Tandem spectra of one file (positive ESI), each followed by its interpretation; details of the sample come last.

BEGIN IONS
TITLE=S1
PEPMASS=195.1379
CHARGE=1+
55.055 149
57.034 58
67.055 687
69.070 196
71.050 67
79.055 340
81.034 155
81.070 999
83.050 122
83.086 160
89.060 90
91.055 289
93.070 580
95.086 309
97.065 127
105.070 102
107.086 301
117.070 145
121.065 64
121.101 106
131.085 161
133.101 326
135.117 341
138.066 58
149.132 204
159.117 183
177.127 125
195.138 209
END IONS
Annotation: Composition C12H19O2+; not identified further. Observed at 8.6 min.
Fragment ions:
  55.055 = C4H7+
  57.034 = C3H5O+
  67.055 = C5H7+
  69.070 = C5H9+
  71.050 = C4H7O+
  79.055 = C6H7+
  81.034 = C5H5O+
  81.070 = C6H9+
  83.050 = C5H7O+
  83.086 = C6H11+
  91.055 = C7H7+
  93.070 = C7H9+
  95.086 = C7H11+
  97.065 = C6H9O+
  105.070 = C8H9+
  107.086 = C8H11+
  117.070 = C9H9+
  121.065 = C8H9O+
  121.101 = C9H13+
  131.085 = C10H11+
  133.101 = C10H13+
  135.117 = C10H15+
  149.132 = C11H17+
  159.117 = C12H15+
  177.127 = C12H17O+
  195.138 = precursor

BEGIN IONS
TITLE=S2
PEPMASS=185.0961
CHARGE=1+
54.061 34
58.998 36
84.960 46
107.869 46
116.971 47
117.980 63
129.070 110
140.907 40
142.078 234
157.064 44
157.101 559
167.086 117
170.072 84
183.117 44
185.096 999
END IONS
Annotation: Composition C13H13O+; not identified further. Observed at 8.4 min.
Fragment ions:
  129.070 = C10H9+
  142.078 = C11H10+•
  157.101 = C12H13+
  167.086 = C13H11+
  170.072 = C12H10O+•
  185.096 = precursor

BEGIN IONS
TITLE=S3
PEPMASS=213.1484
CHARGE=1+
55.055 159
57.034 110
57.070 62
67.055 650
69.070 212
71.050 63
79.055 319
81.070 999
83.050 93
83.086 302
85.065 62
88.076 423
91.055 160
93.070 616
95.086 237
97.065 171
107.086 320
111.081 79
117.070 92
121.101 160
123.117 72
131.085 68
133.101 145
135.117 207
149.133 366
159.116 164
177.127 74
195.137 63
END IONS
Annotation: Composition C12H21O3+; not identified further. Observed at 8.5 min.
Fragment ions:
  55.055 = C4H7+
  57.034 = C3H5O+
  57.070 = C4H9+
  67.055 = C5H7+
  69.070 = C5H9+
  71.050 = C4H7O+
  79.055 = C6H7+
  81.070 = C6H9+
  83.050 = C5H7O+
  83.086 = C6H11+
  85.065 = C5H9O+
  91.055 = C7H7+
  93.070 = C7H9+
  95.086 = C7H11+
  97.065 = C6H9O+
  107.086 = C8H11+
  111.081 = C7H11O+
  117.070 = C9H9+
  121.101 = C9H13+
  123.117 = C9H15+
  131.085 = C10H11+
  133.101 = C10H13+
  135.117 = C10H15+
  149.133 = C11H17+
  159.116 = C12H15+
  177.127 = C12H17O+

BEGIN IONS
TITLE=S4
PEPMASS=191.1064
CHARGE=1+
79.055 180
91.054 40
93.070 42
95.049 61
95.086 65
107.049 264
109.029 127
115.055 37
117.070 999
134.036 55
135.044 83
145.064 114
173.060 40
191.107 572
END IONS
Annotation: Composition C12H15O2+; not identified further. Observed at 8.5 min.
Fragment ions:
  79.055 = C6H7+
  91.054 = C7H7+
  93.070 = C7H9+
  95.049 = C6H7O+
  95.086 = C7H11+
  107.049 = C7H7O+
  109.029 = C6H5O2+
  117.070 = C9H9+
  135.044 = C8H7O2+
  145.064 = C10H9O+
  191.107 = precursor

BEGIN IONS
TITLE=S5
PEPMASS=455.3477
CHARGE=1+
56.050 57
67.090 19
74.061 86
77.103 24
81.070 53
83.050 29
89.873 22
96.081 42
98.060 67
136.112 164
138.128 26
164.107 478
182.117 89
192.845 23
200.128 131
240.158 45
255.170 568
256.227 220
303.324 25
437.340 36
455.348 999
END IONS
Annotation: Composition C25H47N2O5+; not identified further. Observed at 8.5 min.
Fragment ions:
  56.050 = C3H6N+
  74.061 = C3H8NO+
  81.070 = C6H9+
  83.050 = C5H7O+
  96.081 = C6H10N+
  98.060 = C5H8NO+
  136.112 = C9H14N+
  138.128 = C9H16N+
  164.107 = C10H14NO+
  182.117 = C10H16NO2+
  200.128 = C10H18NO3+
  255.170 = C13H23N2O3+
  256.227 = C15H30NO2+
  455.348 = precursor

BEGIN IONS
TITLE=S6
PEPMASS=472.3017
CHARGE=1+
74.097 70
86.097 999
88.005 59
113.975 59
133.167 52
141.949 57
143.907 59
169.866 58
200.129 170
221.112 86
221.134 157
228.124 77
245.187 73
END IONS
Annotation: Composition C23H42N3O7+; not identified further. Observed at 8.4 min.
Fragment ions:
  74.097 = C4H12N+
  86.097 = C5H12N+
  200.129 = C10H18NO3+
  245.187 = C12H25N2O3+

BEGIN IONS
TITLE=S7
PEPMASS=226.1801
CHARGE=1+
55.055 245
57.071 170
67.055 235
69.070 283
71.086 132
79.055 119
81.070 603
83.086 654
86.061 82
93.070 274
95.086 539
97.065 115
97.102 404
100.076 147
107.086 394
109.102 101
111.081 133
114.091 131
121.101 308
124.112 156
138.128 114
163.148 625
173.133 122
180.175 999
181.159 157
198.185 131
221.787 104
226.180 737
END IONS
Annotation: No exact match. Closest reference: FA 13:1;O2 ([M+H-H2O]+ 227.1642), shifted by -0.9840 (+HN -O). Ion formula C13H24NO2+. Most simply O replaced by NH (such as acid to amide), position undetermined. The scaffold is a hypothesis. Observed at 8.4 min.
Fragment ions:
  55.055 = C4H7+
  57.071 = C4H9+
  67.055 = C5H7+
  69.070 = C5H9+
  71.086 = C5H11+
  79.055 = C6H7+
  81.070 = C6H9+
  83.086 = C6H11+
  93.070 = C7H9+
  95.086 = C7H11+
  97.065 = C6H9O+
  97.102 = C7H13+
  100.076 = C5H10NO+
  107.086 = C8H11+
  109.102 = C8H13+
  111.081 = C7H11O+
  114.091 = C6H12NO+
  121.101 = C9H13+
  124.112 = C8H14N+
  138.128 = C9H16N+
  163.148 = C12H19+
  180.175 = C12H22N+
  181.159 = C12H21O+
  226.180 = precursor

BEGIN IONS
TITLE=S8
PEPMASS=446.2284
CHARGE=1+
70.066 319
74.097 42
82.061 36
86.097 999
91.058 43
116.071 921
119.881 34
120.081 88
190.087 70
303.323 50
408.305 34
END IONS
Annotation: Likely formula C23H31N3O6 ([M+H]+, ion C23H32N3O6+). Class: Carboxylic acids and derivatives. Observed at 8.5 min.
Fragment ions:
  70.066 = C4H8N+
  74.097 = C4H12N+
  86.097 = C5H12N+
  116.071 = C5H10NO2+
  120.081 = C8H10N+
  190.087 = C11H12NO2+

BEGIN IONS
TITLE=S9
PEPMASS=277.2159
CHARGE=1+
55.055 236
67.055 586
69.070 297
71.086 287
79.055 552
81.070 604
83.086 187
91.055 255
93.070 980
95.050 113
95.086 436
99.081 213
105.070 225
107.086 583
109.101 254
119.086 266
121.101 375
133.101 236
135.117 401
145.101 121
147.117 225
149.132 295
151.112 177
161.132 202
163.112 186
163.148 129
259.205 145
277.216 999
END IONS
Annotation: Composition C18H29O2+; not identified further. Observed at 8.5 min.
Fragment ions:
  55.055 = C4H7+
  67.055 = C5H7+
  69.070 = C5H9+
  71.086 = C5H11+
  79.055 = C6H7+
  81.070 = C6H9+
  83.086 = C6H11+
  91.055 = C7H7+
  93.070 = C7H9+
  95.050 = C6H7O+
  95.086 = C7H11+
  99.081 = C6H11O+
  105.070 = C8H9+
  107.086 = C8H11+
  109.101 = C8H13+
  119.086 = C9H11+
  121.101 = C9H13+
  133.101 = C10H13+
  135.117 = C10H15+
  145.101 = C11H13+
  147.117 = C11H15+
  149.132 = C11H17+
  151.112 = C10H15O+
  161.132 = C12H17+
  163.112 = C11H15O+
  163.148 = C12H19+
  259.205 = C18H27O+
  277.216 = precursor

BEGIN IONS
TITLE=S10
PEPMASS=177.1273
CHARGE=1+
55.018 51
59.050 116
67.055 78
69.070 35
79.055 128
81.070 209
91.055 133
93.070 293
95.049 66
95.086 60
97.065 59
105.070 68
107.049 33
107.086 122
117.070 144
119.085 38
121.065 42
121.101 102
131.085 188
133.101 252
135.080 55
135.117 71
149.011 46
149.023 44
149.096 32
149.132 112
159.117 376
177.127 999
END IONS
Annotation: Composition C12H17O+; not identified further. Observed at 8.5 min.
Fragment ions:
  55.018 = C3H3O+
  59.050 = C3H7O+
  67.055 = C5H7+
  69.070 = C5H9+
  79.055 = C6H7+
  81.070 = C6H9+
  91.055 = C7H7+
  93.070 = C7H9+
  95.049 = C6H7O+
  95.086 = C7H11+
  97.065 = C6H9O+
  105.070 = C8H9+
  107.049 = C7H7O+
  107.086 = C8H11+
  117.070 = C9H9+
  119.085 = C9H11+
  121.065 = C8H9O+
  121.101 = C9H13+
  131.085 = C10H11+
  133.101 = C10H13+
  135.080 = C9H11O+
  135.117 = C10H15+
  149.096 = C10H13O+
  149.132 = C11H17+
  159.117 = C12H15+
  177.127 = precursor

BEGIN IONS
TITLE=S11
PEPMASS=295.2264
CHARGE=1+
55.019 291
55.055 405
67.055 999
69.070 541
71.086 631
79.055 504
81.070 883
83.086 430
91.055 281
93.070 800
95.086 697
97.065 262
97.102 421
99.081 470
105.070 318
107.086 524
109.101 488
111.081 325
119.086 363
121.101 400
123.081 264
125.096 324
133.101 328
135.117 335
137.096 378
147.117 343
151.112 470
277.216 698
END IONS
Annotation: Composition C18H31O3+; not identified further. Observed at 8.5 min.
Fragment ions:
  55.019 = C3H3O+
  55.055 = C4H7+
  67.055 = C5H7+
  69.070 = C5H9+
  71.086 = C5H11+
  79.055 = C6H7+
  81.070 = C6H9+
  83.086 = C6H11+
  91.055 = C7H7+
  93.070 = C7H9+
  95.086 = C7H11+
  97.065 = C6H9O+
  97.102 = C7H13+
  99.081 = C6H11O+
  105.070 = C8H9+
  107.086 = C8H11+
  109.101 = C8H13+
  111.081 = C7H11O+
  119.086 = C9H11+
  121.101 = C9H13+
  123.081 = C8H11O+
  125.096 = C8H13O+
  133.101 = C10H13+
  135.117 = C10H15+
  137.096 = C9H13O+
  147.117 = C11H15+
  151.112 = C10H15O+
  277.216 = C18H29O2+

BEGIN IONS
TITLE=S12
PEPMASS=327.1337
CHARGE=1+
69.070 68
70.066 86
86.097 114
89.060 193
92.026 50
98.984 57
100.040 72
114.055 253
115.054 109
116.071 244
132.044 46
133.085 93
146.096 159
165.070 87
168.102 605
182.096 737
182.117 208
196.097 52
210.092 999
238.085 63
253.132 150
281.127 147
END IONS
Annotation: Likely formula C18H18N2O4 ([M+H]+, ion C18H19N2O4+). Observed at 8.4 min.
Fragment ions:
  69.070 = C5H9+
  70.066 = C4H8N+
  86.097 = C5H12N+
  100.040 = C4H6NO2+
  114.055 = C5H8NO2+
  115.054 = C9H7+
  116.071 = C5H10NO2+
  132.044 = C8H6NO+
  165.070 = C13H9+
  168.102 = C9H14NO2+
  182.096 = C13H12N+
  196.097 = C10H14NO3+
  210.092 = C14H12NO+

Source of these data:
Sample origin: Botrytis cinerea
Mass spectrometer: Q Exactive HF
Sample metadata: treatment: monoculture; method: native metabolomics, Q Exactive HF
Project: 20220712- Native metabolomics
Keywords: Interaction, soil, antagonism
